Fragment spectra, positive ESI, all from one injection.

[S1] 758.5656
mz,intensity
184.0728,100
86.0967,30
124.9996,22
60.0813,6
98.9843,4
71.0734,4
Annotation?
[M+H]+ of PC 34:2, C42H80NO8P (rule-based lipid annotation). Eluted at 2.9 min.
Peak assignments: 60.0813 = C3H10N+ | 86.0967 = C5H12N+ | 98.9843 = H4O4P+ | 124.9996 = C2H6O4P+ | 184.0728 = C5H15NO4P+

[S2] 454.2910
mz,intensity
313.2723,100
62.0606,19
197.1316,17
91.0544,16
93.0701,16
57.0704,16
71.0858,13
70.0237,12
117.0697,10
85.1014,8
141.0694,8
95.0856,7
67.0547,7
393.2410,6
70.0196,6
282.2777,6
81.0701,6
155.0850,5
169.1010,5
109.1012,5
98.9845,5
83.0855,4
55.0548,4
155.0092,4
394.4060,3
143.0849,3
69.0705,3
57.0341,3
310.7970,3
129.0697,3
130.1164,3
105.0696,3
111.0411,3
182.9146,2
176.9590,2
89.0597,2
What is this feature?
lysophosphatidylethanolamine; LPE 16:0; C21H44NO7P; [M+H]+. The spectrum gives chain length, not branching or attachment site. Eluted at 2.9 min.
Peak assignments: 57.0704 = C4H9+ | 62.0606 = C2H8NO+ | 67.0547 = C5H7+ | 71.0858 = C5H11+ | 81.0701 = C6H9+ | 83.0855 = C6H11+ | 85.1014 = C6H13+ | 91.0544 = C7H7+ | 93.0701 = C7H9+ | 95.0856 = C7H11+ | 98.9845 = H4O4P+ | 109.1012 = C8H13+ | 117.0697 = C9H9+ | 141.0694 = C11H9+ | 155.0850 = C12H11+ | 169.1010 = C13H13+ | 197.1316 = C15H17+ | 282.2777 = C18H36NO+ | 313.2723 = C19H37O3+ | 393.2410 = C19H38O6P+ (C2H7NO lost)

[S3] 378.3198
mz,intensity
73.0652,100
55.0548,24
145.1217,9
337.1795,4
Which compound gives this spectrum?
The ion is C20H44NO5+. (p = 0.98). Eluted at 3.0 min.
Structure candidates, most likely first: 1,6,11,16,21-pentaoxacyclopentacosane, C1CCOCCCCOCCCCOCCCCOCCCCOC1 as [M+NH4]+, p=31% | 4-[4-[4-[4-(4-aminobutoxy)butoxy]butoxy]butoxy]butan-1-ol, NCCCCOCCCCOCCCCOCCCCOCCCCO as [M+H]+, p=6% | not listed, p=63%
Peak assignments: 55.0548 = C4H7+ | 73.0652 = C4H9O+ | 145.1217 = C8H17O2+

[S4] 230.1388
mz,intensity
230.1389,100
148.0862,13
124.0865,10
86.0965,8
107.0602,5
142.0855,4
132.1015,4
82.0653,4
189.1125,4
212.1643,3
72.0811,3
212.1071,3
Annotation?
The ion is C12H16N5+. Likely class: Diazines. (p = 0.91). Eluted at 3.0 min.
Peak assignments: 72.0811 = C4H10N+ | 82.0653 = C5H8N+ | 86.0965 = C5H12N+ | 107.0602 = C6H7N2+ | 124.0865 = C6H10N3+ | 148.0862 = C8H10N3+ (C4H6N2 lost) | 189.1125 = C10H13N4+ (C2H3N lost) | 230.1389 = precursor

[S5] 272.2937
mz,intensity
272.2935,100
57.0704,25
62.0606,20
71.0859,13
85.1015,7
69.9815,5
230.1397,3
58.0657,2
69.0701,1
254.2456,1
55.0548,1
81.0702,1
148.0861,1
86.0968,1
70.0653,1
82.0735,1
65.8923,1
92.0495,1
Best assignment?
The ion is C17H38NO+. (p = 1.00). Eluted at 2.8 min.
Peak assignments: 57.0704 = C4H9+ | 58.0657 = C3H8N+ | 62.0606 = C2H8NO+ | 69.0701 = C5H9+ | 71.0859 = C5H11+ | 85.1015 = C6H13+ | 272.2935 = precursor

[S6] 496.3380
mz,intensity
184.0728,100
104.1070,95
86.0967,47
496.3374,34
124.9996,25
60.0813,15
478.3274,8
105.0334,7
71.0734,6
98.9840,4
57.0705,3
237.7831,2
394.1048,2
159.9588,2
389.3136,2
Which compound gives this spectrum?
[M+H]+ of LPC 16:0, C24H50NO7P (rule-based lipid annotation). Eluted at 3.0 min.
Peak assignments: 60.0813 = C3H10N+ | 86.0967 = C5H12N+ | 104.1070 = C5H14NO+ | 105.0334 = C7H5O+ | 124.9996 = C2H6O4P+ | 184.0728 = C5H15NO4P+ | 478.3274 = C24H49NO6P+ (H2O lost) | 496.3374 = precursor

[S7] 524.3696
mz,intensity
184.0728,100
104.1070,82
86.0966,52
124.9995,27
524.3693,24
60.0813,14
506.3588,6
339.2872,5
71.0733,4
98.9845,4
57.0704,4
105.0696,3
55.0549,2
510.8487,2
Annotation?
Lipid: LPC 18:0 (C26H54NO7P, [M+H]+). Branching and the place of the chain on the backbone are not determined. Eluted at 3.0 min.
Peak assignments: 60.0813 = C3H10N+ | 86.0966 = C5H12N+ | 104.1070 = C5H14NO+ | 124.9995 = C2H6O4P+ | 184.0728 = C5H15NO4P+ | 506.3588 = C26H53NO6P+ (H2O lost) | 524.3693 = precursor

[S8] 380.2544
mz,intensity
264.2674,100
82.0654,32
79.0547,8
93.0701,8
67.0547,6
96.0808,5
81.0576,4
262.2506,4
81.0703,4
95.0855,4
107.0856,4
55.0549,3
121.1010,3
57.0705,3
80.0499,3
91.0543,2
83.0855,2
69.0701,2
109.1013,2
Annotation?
Lipid SPBP 18:1;O2 (C18H38NO5P, [M+H]+), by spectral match. Compound class: sphingoid base phosphate. Eluted at 2.8 min.
Peak assignments: 67.0547 = C5H7+ | 79.0547 = C6H7+ | 81.0703 = C6H9+ | 82.0654 = C5H8N+ | 93.0701 = C7H9+ | 95.0855 = C7H11+ | 96.0808 = C6H10N+ | 107.0856 = C8H11+

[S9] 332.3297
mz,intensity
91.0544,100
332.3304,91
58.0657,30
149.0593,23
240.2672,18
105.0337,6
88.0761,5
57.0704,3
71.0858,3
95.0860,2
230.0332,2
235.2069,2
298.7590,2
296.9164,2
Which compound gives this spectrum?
Benzyl-dimethyl-tetradecylammonium, CCCCCCCCCCCCCC[N+](C)(C)Cc1ccccc1 or a close isomer (C23H42N, [M]+). Likely class: Benzene and substituted derivatives. (p = 0.93). Eluted at 3.0 min.
Structure candidates for C23H42N [M]+, most likely first: Benzyl-dimethyl-tetradecylammonium, CCCCCCCCCCCCCC[N+](C)(C)Cc1ccccc1, p=93% | not listed, p=7%
Peak assignments: 58.0657 = C3H8N+ | 91.0544 = C7H7+ | 332.3304 = precursor

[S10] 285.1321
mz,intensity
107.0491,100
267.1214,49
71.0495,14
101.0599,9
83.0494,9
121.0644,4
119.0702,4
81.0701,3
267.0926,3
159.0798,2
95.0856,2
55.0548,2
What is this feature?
Ion C14H21O6+, likely [M+H]+ of C14H20O6; structure open. Likely class: Fatty Acyls. (p = 0.99). Eluted at 2.8 min.
Structure candidates for C14H20O6 [M+H]+, most likely first: O=C(CCc1ccc(O)cc1)OCC(CO)(CO)CO (in silico), p=18% | not listed, p=82%
Peak assignments: 71.0495 = C4H7O+ | 83.0494 = C5H7O+ | 101.0599 = C5H9O2+ | 107.0491 = C7H7O+ | 121.0644 = C8H9O+ | 267.1214 = C14H19O5+ (H2O lost)

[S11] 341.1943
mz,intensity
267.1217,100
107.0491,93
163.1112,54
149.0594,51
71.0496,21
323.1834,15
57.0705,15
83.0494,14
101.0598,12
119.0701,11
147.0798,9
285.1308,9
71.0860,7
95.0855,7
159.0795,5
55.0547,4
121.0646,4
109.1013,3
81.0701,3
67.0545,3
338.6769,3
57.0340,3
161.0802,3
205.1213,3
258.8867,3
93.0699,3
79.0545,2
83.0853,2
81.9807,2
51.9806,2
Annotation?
The ion is C18H29O6+. Likely class: Benzene and substituted derivatives. (p = 1.00). Eluted at 2.8 min.
Peak assignments: 55.0547 = C4H7+ | 57.0705 = C4H9+ | 71.0496 = C4H7O+ | 71.0860 = C5H11+ | 83.0494 = C5H7O+ | 95.0855 = C7H11+ | 101.0598 = C5H9O2+ | 107.0491 = C7H7O+ | 119.0701 = C5H11O3+ | 121.0646 = C8H9O+ | 147.0798 = C10H11O+ | 149.0594 = C9H9O2+ | 159.0795 = C11H11O+ | 163.1112 = C11H15O+ | 267.1217 = C14H19O5+ (C4H10O lost)

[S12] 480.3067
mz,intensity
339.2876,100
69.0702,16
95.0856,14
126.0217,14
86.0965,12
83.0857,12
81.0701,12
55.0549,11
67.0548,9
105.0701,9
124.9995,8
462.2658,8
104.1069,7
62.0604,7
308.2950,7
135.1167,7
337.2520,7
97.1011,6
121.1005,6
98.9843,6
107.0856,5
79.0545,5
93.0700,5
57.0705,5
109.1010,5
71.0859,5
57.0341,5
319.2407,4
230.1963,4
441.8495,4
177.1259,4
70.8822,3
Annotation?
lysophosphatidylethanolamine; LPE 18:1; C23H46NO7P; [M+H]+. The chain is known only by its carbons and double bonds. Eluted at 2.9 min.
Peak assignments: 55.0549 = C4H7+ | 57.0341 = C3H5O+ | 57.0705 = C4H9+ | 62.0604 = C2H8NO+ | 67.0548 = C5H7+ | 69.0702 = C5H9+ | 71.0859 = C5H11+ | 79.0545 = C6H7+ | 81.0701 = C6H9+ | 83.0857 = C6H11+ | 93.0700 = C7H9+ | 95.0856 = C7H11+ | 97.1011 = C7H13+ | 98.9843 = H4O4P+ | 105.0701 = C8H9+ | 107.0856 = C8H11+ | 109.1010 = C8H13+ | 121.1005 = C9H13+ | 135.1167 = C10H15+ | 308.2950 = C20H38NO+ | 319.2407 = C17H36O3P+ | 339.2876 = C21H39O3+

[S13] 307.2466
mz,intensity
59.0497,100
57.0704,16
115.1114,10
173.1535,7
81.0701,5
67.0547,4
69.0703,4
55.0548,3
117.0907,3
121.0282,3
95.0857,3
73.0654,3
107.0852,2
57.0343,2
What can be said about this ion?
Ion C16H35O5+, likely [M+H]+ of C16H34O5; structure open. Likely class: Organooxygen compounds. (p = 0.98). Eluted at 2.8 min.
Structure candidates for C16H34O5 [M+H]+, most likely first: CCCCOCC(C)OCC(C)OCC(C)OCC(C)O, p=30% | 3-[3-[3-(3-butoxypropoxy)propoxy]propoxy]propan-1-ol, CCCCOCCCOCCCOCCCOCCCO, p=24% | 2-[2-[2-(2-butoxypropoxy)propoxy]propoxy]propan-1-ol, CCCCOC(C)COC(C)COC(C)COC(C)CO, p=5% | not listed, p=41%
Peak assignments: 57.0704 = C4H9+ | 59.0497 = C3H7O+ | 67.0547 = C5H7+ | 81.0701 = C6H9+ | 115.1114 = C7H15O+ | 173.1535 = C10H21O2+

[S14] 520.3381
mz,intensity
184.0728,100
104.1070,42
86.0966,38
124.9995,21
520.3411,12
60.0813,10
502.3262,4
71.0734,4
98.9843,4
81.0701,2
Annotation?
Fragments are those of a lysophosphatidylcholine. Mass fits LPC 18:2, C26H50NO7P, as [M+H]+. Eluted at 2.9 min.
Peak assignments: 60.0813 = C3H10N+ | 86.0966 = C5H12N+ | 104.1070 = C5H14NO+ | 124.9995 = C2H6O4P+ | 184.0728 = C5H15NO4P+ | 520.3411 = precursor

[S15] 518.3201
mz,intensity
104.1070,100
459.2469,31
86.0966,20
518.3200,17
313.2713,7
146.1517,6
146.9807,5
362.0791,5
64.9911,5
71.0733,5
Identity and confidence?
LPC 16:0, C24H50NO7P, [M+Na]+ (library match). The spectrum gives chain length, not branching or attachment site. (lysophosphatidylcholine). Eluted at 3.0 min.
Peak assignments: 86.0966 = C5H12N+ | 104.1070 = C5H14NO+ | 146.9807 = C2H5NaO4P+ | 459.2469 = C21H41NaO7P+ (C3H9N lost) | 518.3200 = precursor

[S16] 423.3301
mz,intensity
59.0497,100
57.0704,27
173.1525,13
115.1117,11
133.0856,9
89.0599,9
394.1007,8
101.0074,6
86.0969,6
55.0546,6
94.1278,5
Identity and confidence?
The ion is C22H47O7+. Likely class: Organooxygen compounds. (p = 0.99). Eluted at 3.0 min.
Structure candidates for C22H46O7 [M+H]+, most likely first: CCCCOCC(C)OCC(C)OCC(C)OCC(C)OCC(C)OCC(C)O, p=23% | CCCCOC(C)COC(C)COC(C)COC(C)COC(C)COC(C)CO, p=6% | CC(C)COC(C)COC(C)COC(C)COC(C)COC(C)COC(C)CO, p=5% | not listed, p=66%
Peak assignments: 55.0546 = C4H7+ | 57.0704 = C4H9+ | 59.0497 = C3H7O+ | 89.0599 = C4H9O2+ | 115.1117 = C7H15O+ | 133.0856 = C6H13O3+ | 173.1525 = C10H21O2+

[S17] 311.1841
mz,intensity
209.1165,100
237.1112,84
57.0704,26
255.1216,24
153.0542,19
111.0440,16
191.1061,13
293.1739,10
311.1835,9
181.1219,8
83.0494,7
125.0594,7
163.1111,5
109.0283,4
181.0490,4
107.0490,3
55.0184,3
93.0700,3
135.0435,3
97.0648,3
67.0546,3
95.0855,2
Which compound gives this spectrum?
The ion is C17H27O5+. (p = 0.99). Eluted at 2.8 min.
Peak assignments: 57.0704 = C4H9+ | 83.0494 = C5H7O+ | 109.0283 = C6H5O2+ | 111.0440 = C6H7O2+ | 125.0594 = C7H9O2+ | 153.0542 = C8H9O3+ | 163.1111 = C11H15O+ | 181.0490 = C9H9O4+ | 181.1219 = C11H17O2+ | 191.1061 = C12H15O2+ | 209.1165 = C12H17O3+ | 237.1112 = C13H17O4+ (C4H10O lost) | 255.1216 = C13H19O5+ (C4H8 lost) | 293.1739 = C17H25O4+ (H2O lost) | 311.1835 = precursor

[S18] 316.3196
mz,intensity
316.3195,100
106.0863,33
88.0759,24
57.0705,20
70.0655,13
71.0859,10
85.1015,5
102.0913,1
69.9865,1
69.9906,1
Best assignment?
The ion is C19H42NO2+. (p = 1.00). Eluted at 2.8 min.
Peak assignments: 57.0705 = C4H9+ | 71.0859 = C5H11+ | 85.1015 = C6H13+ | 316.3195 = precursor

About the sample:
Acquired on: Q Exactive Plus
Preparation in this study: Standard at 10 uM in 100% LC-MS-grade methanol, run on a C8 column, Q Exactive Plus.
Sample metadata: run type: standard; extract: 100% LC-MS-grade methanol; dose: 10 uM; material: octadecenamide; method: C8 column, Q Exactive Plus
Title: Wildling Project Octadecenamide Standard
